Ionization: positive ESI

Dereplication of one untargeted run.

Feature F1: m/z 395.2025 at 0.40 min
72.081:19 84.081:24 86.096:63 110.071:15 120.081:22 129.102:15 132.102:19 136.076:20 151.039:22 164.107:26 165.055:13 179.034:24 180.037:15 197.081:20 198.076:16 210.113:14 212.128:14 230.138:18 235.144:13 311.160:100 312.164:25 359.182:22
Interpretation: Ion formula probably C16H31N2O9+.
Peak assignments: 359.182 = C16H27N2O7+ (loss of 2 H2O); 311.160 = C15H23N2O5+ (loss of CH8O4); 235.144 = C13H19N2O2+; 230.138 = C11H20NO4+; 212.128 = C11H18NO3+; 210.113 = C11H16NO3+; 198.076 = C9H12NO4+; 197.081 = C10H13O4+; 179.034 = C9H7O4+; 165.055 = C9H9O3+; 164.107 = C10H14NO+; 151.039 = C8H7O3+; 136.076 = C8H10NO+; 132.102 = C6H14NO2+; 129.102 = C6H13N2O+; 120.081 = C8H10N+; 86.096 = C5H12N+; 84.081 = C5H10N+; 72.081 = C4H10N+

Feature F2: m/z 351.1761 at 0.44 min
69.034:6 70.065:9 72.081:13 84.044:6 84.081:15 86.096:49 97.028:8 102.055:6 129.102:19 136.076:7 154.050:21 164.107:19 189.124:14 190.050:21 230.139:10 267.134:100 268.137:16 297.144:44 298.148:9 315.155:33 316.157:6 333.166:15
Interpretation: Ion C14H27N2O8+, likely [M+H]+ of C14H26N2O8; structure open. Likely class: Carboxylic acids and derivatives.
Possible structures for C14H26N2O8 [M+H]+ (probability): CC(C)CC(NCC(=O)C(O)C(O)C(O)CO)C(=O)NCC(=O)O (in silico), p=10%; CC(C)CC(NC(C=O)C(O)C(O)C(O)CO)C(=O)NCC(=O)O (in silico), p=3%; not listed, p=87%
Peak assignments: 333.166 = C14H25N2O7+ (loss of H2O); 315.155 = C14H23N2O6+ (loss of 2 H2O); 297.144 = C14H21N2O5+ (loss of 3 H2O); 267.134 = C13H19N2O4+ (loss of CH8O4); 230.139 = C11H20NO4+; 190.050 = C10H8NO3+; 189.124 = C8H17N2O3+; 164.107 = C10H14NO+; 154.050 = C7H8NO3+; 136.076 = C8H10NO+; 129.102 = C6H13N2O+; 102.055 = C4H8NO2+; 97.028 = C5H5O2+; 86.096 = C5H12N+; 84.081 = C5H10N+; 84.044 = C4H6NO+; 72.081 = C4H10N+; 70.065 = C4H8N+; 69.034 = C4H5O+

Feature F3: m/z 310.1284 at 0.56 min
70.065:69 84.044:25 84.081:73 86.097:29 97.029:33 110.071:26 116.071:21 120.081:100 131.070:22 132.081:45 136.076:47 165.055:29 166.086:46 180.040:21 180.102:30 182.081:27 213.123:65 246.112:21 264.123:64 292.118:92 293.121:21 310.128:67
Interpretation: Ion formula probably C15H20NO6+. This ion alone may not settle the call.
Peak assignments: 310.128 = C15H20NO6+ (precursor); 292.118 = C15H18NO5+ (loss of H2O); 264.123 = C14H18NO4+ (loss of CH2O2); 246.112 = C14H16NO3+ (loss of CH2O2 + H2O); 182.081 = C9H12NO3+; 180.102 = C10H14NO2+; 166.086 = C9H12NO2+; 165.055 = C9H9O3+; 136.076 = C8H10NO+; 132.081 = C9H10N+; 131.070 = C6H11O3+; 120.081 = C8H10N+; 116.071 = C5H10NO2+; 97.029 = C5H5O2+; 86.097 = C5H12N+; 84.081 = C5H10N+; 84.044 = C4H6NO+; 70.065 = C4H8N+

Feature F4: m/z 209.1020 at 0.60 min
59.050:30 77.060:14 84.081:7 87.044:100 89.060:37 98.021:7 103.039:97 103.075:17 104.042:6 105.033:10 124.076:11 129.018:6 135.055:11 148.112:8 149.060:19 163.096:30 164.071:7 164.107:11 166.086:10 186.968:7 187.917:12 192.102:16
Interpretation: Ion formula C8H17O6+; adduct and structure open.
Peak assignments: 163.096 = C7H15O4+ (loss of CH2O2); 129.018 = C5H5O4+ (loss of C3H12O2); 105.033 = C7H5O+; 103.075 = C5H11O2+; 103.039 = C4H7O3+; 89.060 = C4H9O2+; 87.044 = C4H7O2+; 77.060 = C3H9O2+; 59.050 = C3H7O+

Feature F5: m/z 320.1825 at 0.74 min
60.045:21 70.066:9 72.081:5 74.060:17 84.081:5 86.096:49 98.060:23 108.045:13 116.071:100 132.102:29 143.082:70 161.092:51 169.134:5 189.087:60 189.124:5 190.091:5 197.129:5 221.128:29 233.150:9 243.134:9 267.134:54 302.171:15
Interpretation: Ion C13H26N3O6+, likely [M+H]+ of C13H25N3O6; structure open. Likely class: Carboxylic acids and derivatives.
Possible structures for C13H25N3O6 [M+H]+ (probability): Ser-Thr-Ile, CCC(C)C(NC(=O)C(NC(=O)C(N)CO)C(C)O)C(=O)O, p=11%; Ser-Thr-Leu, CC(C)CC(NC(=O)C(NC(=O)C(N)CO)C(C)O)C(=O)O, p=9%; not listed, p=80%
Peak assignments: 302.171 = C13H24N3O5+ (loss of H2O); 267.134 = C13H19N2O4+ (loss of 2 H2O + NH3); 243.134 = C11H19N2O4+ (loss of C2H7NO2); 233.150 = C10H21N2O4+ (loss of C3H5NO2); 221.128 = C12H17N2O2+ (loss of CH9NO4); 197.129 = C10H17N2O2+; 189.124 = C8H17N2O3+; 189.087 = C7H13N2O4+; 169.134 = C9H17N2O+; 161.092 = C6H13N2O3+; 143.082 = C6H11N2O2+; 132.102 = C6H14NO2+; 116.071 = C5H10NO2+; 108.045 = C6H6NO+; 98.060 = C5H8NO+; 86.096 = C5H12N+; 84.081 = C5H10N+; 74.060 = C3H8NO+; 72.081 = C4H10N+; 70.066 = C4H8N+; 60.045 = C2H6NO+

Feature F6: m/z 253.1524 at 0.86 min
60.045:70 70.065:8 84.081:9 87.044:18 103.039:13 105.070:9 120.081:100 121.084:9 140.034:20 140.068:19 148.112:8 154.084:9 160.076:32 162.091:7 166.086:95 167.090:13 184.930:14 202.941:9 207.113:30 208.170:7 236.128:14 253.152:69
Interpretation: Ion C11H22N2NaO3+, likely [M+Na]+ of C11H22N2O3; structure open.
Possible structures for C11H22N2O3 [M+Na]+ (probability): ValylIsoleucine, CCC(C)C(NC(=O)C(N)C(C)C)C(=O)O, p=5%; Valylleucine, CC(C)CC(NC(=O)C(N)C(C)C)C(=O)O, p=4%; H-Ile-Val-OH, CCC(C)C(N)C(=O)NC(C(=O)O)C(C)C, p=3%; Leucylvaline, CC(C)CC(N)C(=O)NC(C(=O)O)C(C)C, p=3%; not listed, p=85%
Peak assignments: 253.152 = C11H22N2NaO3+ (precursor); 166.086 = C9H12NO2+ (loss of C2H10NNaO); 162.091 = C10H12NO+ (loss of CH10NNaO2); 154.084 = C6H13NNaO2+ (loss of C5H9NO); 148.112 = C10H14N+; 140.068 = C5H11NNaO2+; 120.081 = C8H10N+; 105.070 = C8H9+; 103.039 = C4H7O3+; 87.044 = C4H7O2+; 84.081 = C5H10N+; 70.065 = C4H8N+; 60.045 = C2H6NO+

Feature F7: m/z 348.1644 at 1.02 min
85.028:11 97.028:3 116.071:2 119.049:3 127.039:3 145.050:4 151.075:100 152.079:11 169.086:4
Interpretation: [M+NH4]+ of C15H22O8. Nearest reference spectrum Homovanillyl alcohol 4-O-glucoside, COc1cc(CCO)ccc1OC1OC(CO)C(O)C(O)C1O; the fit is partial, so an isomer is as likely. (Organic oxygen compounds / Organooxygen compounds).
Peak assignments: 169.086 = C9H13O3+; 151.075 = C9H11O2+; 145.050 = C6H9O4+; 119.049 = C8H7O+; 85.028 = C4H5O2+

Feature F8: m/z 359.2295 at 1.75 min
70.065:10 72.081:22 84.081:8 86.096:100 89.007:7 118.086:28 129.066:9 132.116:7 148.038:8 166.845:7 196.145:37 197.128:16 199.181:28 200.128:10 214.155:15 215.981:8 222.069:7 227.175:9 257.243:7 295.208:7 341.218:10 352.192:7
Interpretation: Ion C16H31N4O5+, likely [M+H]+ of C16H30N4O5; structure open.
Possible structures for C16H30N4O5 [M+H]+ (probability): Gln-Leu-Val, CC(C)CC(NC(=O)C(N)CCC(N)=O)C(=O)NC(C(=O)O)C(C)C, p=12%; Gln-Ile-Val, CCC(C)C(NC(=O)C(N)CCC(N)=O)C(=O)NC(C(=O)O)C(C)C, p=8%; not listed, p=80%
Peak assignments: 341.218 = C16H29N4O4+ (loss of H2O); 227.175 = C12H23N2O2+; 214.155 = C10H20N3O2+; 200.128 = C10H18NO3+; 199.181 = C11H23N2O+; 197.128 = C10H17N2O2+; 196.145 = C10H18N3O+; 129.066 = C5H9N2O2+; 118.086 = C5H12NO2+; 86.096 = C5H12N+; 84.081 = C5H10N+; 72.081 = C4H10N+; 70.065 = C4H8N+

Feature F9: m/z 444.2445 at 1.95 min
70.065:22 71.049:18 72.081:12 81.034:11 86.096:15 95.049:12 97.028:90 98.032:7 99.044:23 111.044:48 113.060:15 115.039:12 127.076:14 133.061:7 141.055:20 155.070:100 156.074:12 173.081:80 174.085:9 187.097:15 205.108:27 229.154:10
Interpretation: Ion formula C18H38NO11+; adduct and structure open. Likely class: Organooxygen compounds.
Peak assignments: 205.108 = C9H17O5+; 187.097 = C9H15O4+; 173.081 = C8H13O4+; 155.070 = C8H11O3+; 141.055 = C7H9O3+; 127.076 = C7H11O2+; 115.039 = C5H7O3+; 113.060 = C6H9O2+; 111.044 = C6H7O2+; 99.044 = C5H7O2+; 97.028 = C5H5O2+; 95.049 = C6H7O+; 81.034 = C5H5O+; 71.049 = C4H7O+

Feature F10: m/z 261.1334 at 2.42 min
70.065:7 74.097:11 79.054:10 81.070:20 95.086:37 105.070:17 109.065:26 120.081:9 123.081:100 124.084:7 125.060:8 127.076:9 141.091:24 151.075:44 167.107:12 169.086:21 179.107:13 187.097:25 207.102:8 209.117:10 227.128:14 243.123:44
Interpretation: Ion C12H21O6+, likely [M+H]+ of C12H20O6; structure open.
Peak assignments: 243.123 = C12H19O5+ (loss of H2O); 207.102 = C12H15O3+ (loss of 3 H2O); 187.097 = C9H15O4+ (loss of C3H6O2); 179.107 = C11H15O2+ (loss of CH6O4); 169.086 = C9H13O3+ (loss of C3H8O3); 167.107 = C10H15O2+ (loss of C2H6O4); 151.075 = C9H11O2+; 141.091 = C8H13O2+; 127.076 = C7H11O2+; 125.060 = C7H9O2+; 123.081 = C8H11O+; 109.065 = C7H9O+; 105.070 = C8H9+; 95.086 = C7H11+; 81.070 = C6H9+; 79.054 = C6H7+

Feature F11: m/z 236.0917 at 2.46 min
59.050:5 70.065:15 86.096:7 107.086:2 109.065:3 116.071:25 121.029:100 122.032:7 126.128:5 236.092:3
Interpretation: Ion C12H14NO4+, likely [M+H]+ of C12H13NO4; structure open.
Peak assignments: 236.092 = C12H14NO4+ (precursor); 121.029 = C7H5O2+; 116.071 = C5H10NO2+; 70.065 = C4H8N+; 59.050 = C3H7O+

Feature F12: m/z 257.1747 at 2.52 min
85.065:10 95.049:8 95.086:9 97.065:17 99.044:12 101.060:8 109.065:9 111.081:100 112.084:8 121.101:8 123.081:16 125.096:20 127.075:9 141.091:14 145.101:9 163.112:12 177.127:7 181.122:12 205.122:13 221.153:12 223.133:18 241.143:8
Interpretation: Ion formula C14H25O4+; adduct and structure open.
Peak assignments: 241.143 = C13H21O4+ (loss of CH4); 223.133 = C13H19O3+ (loss of CH6O); 221.153 = C14H21O2+ (loss of 2 H2O); 205.122 = C13H17O2+ (loss of CH8O2); 181.122 = C11H17O2+ (loss of C3H8O2); 177.127 = C12H17O+ (loss of C2H8O3); 163.112 = C11H15O+ (loss of C3H10O3); 145.101 = C11H13+; 141.091 = C8H13O2+; 127.075 = C7H11O2+; 125.096 = C8H13O+; 123.081 = C8H11O+; 121.101 = C9H13+; 111.081 = C7H11O+; 109.065 = C7H9O+; 101.060 = C5H9O2+; 99.044 = C5H7O2+; 97.065 = C6H9O+; 95.086 = C7H11+; 95.049 = C6H7O+; 85.065 = C5H9O+
